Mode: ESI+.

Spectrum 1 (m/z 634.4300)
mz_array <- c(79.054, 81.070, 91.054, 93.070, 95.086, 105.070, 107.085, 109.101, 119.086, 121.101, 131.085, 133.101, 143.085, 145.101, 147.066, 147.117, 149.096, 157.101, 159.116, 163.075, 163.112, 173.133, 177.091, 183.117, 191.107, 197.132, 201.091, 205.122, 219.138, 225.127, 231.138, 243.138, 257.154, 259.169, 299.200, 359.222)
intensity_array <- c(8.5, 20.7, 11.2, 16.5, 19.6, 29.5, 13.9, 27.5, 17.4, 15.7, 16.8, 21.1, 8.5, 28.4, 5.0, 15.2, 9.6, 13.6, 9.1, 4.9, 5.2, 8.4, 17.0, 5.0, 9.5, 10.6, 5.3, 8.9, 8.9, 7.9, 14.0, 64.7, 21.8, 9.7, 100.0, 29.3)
assignment <- c("C6H7+", "C6H9+", "C7H7+", "C7H9+", "C7H11+", "C8H9+", "C8H11+", "C8H13+", "C9H11+", "C9H13+", "C10H11+", "C10H13+", "C11H11+", "C11H13+", "C6H11O4+", "C11H15+", "C10H13O+", "C12H13+", "C12H15+", "C10H11O2+", "C11H15O+", "C13H17+", "C11H13O2+", "C14H15+", "C12H15O2+", "C15H17+", "C13H13O2+", "C13H17O2+", "C14H19O2+", "C16H17O+", "C15H19O2+", "C16H19O2+", "C17H21O2+", "C17H23O2+", "C20H27O2+", "C22H31O4+")
-> Likely formula C36H56O8 ([M+NH4]+, ion C36H60NO8+). Likely class: Prenol lipids. It comes off at 11.4 min.

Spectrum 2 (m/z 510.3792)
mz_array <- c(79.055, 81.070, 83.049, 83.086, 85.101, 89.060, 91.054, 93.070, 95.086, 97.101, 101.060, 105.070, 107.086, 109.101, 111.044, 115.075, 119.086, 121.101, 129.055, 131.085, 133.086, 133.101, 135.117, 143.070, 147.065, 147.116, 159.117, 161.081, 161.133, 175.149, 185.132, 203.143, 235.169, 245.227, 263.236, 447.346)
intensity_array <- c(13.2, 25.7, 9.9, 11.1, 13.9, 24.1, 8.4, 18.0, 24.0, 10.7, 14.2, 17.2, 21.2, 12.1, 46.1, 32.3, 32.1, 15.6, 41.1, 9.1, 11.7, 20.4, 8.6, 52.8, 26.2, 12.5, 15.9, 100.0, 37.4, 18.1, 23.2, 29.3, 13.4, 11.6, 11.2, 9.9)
assignment <- c("C6H7+", "C6H9+", "C5H7O+", "C6H11+", "C6H13+", NA, "C7H7+", "C7H9+", "C7H11+", "C7H13+", "C5H9O2+", "C8H9+", "C8H11+", "C8H13+", "C6H7O2+", "C6H11O2+", "C9H11+", "C9H13+", "C6H9O3+", "C10H11+", NA, "C10H13+", "C10H15+", "C7H11O3+", "C6H11O4+", "C11H15+", "C12H15+", "C7H13O4+", "C12H17+", "C13H19+", "C14H17+", "C14H19O+", "C15H23O2+", "C18H29+", "C18H31O+", "C28H47O4+ loss of CH5NO2")
-> Tentative composition C29H52NO6+. It comes off at 11.5 min.

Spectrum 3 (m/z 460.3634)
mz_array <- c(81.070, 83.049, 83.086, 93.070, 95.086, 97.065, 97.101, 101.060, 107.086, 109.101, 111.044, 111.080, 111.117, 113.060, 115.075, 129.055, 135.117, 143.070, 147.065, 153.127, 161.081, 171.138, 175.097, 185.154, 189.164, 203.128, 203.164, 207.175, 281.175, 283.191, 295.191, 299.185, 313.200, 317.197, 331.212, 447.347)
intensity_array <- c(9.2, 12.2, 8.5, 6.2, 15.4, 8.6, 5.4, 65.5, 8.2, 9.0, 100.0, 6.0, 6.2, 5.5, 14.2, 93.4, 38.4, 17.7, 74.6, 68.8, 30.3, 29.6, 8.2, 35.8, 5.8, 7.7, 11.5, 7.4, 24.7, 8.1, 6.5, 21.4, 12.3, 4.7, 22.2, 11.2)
assignment <- c("C6H9+", "C5H7O+", "C6H11+", "C7H9+", "C7H11+", "C6H9O+", "C7H13+", "C5H9O2+", "C8H11+", "C8H13+", "C6H7O2+", "C7H11O+", "C8H15+", "C6H9O2+", "C6H11O2+", "C6H9O3+", "C10H15+", "C7H11O3+", "C6H11O4+", "C10H17O+", "C7H13O4+", "C10H19O2+", "C8H15O4+", "C11H21O2+", "C14H21+", "C10H19O4+", "C11H23O3+", "C14H23O+", NA, NA, NA, NA, NA, "C16H29O6+", "C17H31O6+", NA)
-> Likely formula C25H46O6 ([M+NH4]+, ion C25H50NO6+). Likely class: Fatty Acyls. It comes off at 11.4 min.

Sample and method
Source given for the study: environmental samples
Acquired on: Q Exactive
Study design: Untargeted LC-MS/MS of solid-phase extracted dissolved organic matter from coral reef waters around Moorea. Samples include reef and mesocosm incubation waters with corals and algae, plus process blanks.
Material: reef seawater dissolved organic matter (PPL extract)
Extract: solid-phase extraction (PPL)
Setting: coral reef, Moorea
Dataset: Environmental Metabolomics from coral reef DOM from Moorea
